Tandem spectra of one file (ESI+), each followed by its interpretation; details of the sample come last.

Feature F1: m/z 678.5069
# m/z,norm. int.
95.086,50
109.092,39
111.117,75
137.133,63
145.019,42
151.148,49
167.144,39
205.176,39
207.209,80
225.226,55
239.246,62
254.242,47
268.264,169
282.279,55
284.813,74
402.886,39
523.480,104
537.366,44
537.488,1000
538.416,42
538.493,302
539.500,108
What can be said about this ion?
Level 3: PE 31:0 | C36H72NO8P | [M+H]+. Sum composition; the individual chains are not resolved. It comes off at 512 s.
Peak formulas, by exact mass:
- 95.086: C7H11+
- 111.117: C8H15+
- 137.133: C10H17+
- 151.148: C11H19+
- 268.264: C17H34NO+
- 282.279: C18H36NO+
- 537.488: C34H65O4+

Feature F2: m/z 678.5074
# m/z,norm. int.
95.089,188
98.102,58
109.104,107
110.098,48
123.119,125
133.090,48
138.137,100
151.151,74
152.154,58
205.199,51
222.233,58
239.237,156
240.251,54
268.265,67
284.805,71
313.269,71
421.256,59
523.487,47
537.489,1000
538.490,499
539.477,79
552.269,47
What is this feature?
Level 3: PE 31:0 | C36H72NO8P | [M+H]+. It comes off at 515 s.
Peak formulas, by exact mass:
- 239.237: C16H31O+
- 268.265: C17H34NO+
- 537.489: C34H65O4+

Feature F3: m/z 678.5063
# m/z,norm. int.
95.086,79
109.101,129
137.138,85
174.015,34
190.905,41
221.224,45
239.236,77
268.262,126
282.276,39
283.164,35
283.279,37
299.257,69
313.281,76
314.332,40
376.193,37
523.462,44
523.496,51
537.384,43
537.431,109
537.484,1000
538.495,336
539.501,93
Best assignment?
Lipid: PE 31:0 (C36H72NO8P, [M+H]+). Only the total of carbons and double bonds is known. It comes off at 513 s.
Peak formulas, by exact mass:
- 95.086: C7H11+
- 109.101: C8H13+
- 239.236: C16H31O+
- 299.257: C18H35O3+
- 537.431: C29H62O6P+

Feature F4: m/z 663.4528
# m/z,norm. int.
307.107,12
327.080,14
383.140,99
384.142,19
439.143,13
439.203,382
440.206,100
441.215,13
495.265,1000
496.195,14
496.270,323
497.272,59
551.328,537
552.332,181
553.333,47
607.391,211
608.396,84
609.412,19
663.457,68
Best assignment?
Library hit: Tris(2,4-di-tert-butylphenyl)phosphate; C42H63O4P; [M+H]+; CC(C)(C)c1ccc(OP(=O)(Oc2ccc(C(C)(C)C)cc2C(C)(C)C)Oc2ccc(C(C)(C)C)cc2C(C)(C)C)c(C(C)(C)C)c1. Belongs to Organic phosphoric acids and derivatives. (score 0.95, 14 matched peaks). It comes off at 617 s.
Peak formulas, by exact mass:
- 383.140: C22H24O4P+
- 439.203: C26H32O4P+
- 495.265: C30H40O4P+
- 551.328: C34H48O4P+
- 607.391: C38H56O4P+ (C4H8 lost)
- 663.457: precursor

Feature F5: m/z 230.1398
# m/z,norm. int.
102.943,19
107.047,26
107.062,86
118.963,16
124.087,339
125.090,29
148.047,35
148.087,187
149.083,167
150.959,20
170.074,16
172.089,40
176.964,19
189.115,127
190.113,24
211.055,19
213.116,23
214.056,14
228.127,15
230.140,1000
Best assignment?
Composition C12H16N5+; not identified further. It comes off at 738 s.
Peak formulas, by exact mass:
- 107.062: C6H7N2+
- 124.087: C6H10N3+
- 148.087: C8H10N3+ (C4H6N2 lost)
- 149.083: C7H9N4+ (C5H7N lost)
- 189.115: C10H13N4+ (C2H3N lost)
- 230.140: precursor

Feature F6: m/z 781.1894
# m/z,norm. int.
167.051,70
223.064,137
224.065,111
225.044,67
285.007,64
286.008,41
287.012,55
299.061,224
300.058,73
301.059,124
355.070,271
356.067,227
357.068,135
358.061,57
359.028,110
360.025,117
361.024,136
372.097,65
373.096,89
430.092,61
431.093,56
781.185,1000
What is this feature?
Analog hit: Kaempferol-3-O-galactoside-6''-rhamnoside-3'''-rha | CC1OC(OC2C(O)C(C)OC(OCC3OC(Oc4c(-c5ccc(O)cc5)oc5cc(O)cc(O)c5c4=O)C(O)C(O)C3O)C2O)C(O)C(O)C1O | [M+K]+ | delta +2.0157 | +H2. Likely C33H42O19, observed as [M+K]+. The link is tentative. It comes off at 542 s.
Peak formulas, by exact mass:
- 285.007: C7H9O12+
- 299.061: C9H15O11+
- 301.059: C12H13O9+
- 373.096: C12H21O13+

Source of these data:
Organism: Bacillus subtilis
Instrument: maXis
Study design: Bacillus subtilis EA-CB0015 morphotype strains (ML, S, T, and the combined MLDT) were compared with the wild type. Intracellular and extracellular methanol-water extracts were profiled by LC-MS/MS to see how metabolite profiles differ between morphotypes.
Sample: genotype: morphotype S; strain: EA-CB0015
Title: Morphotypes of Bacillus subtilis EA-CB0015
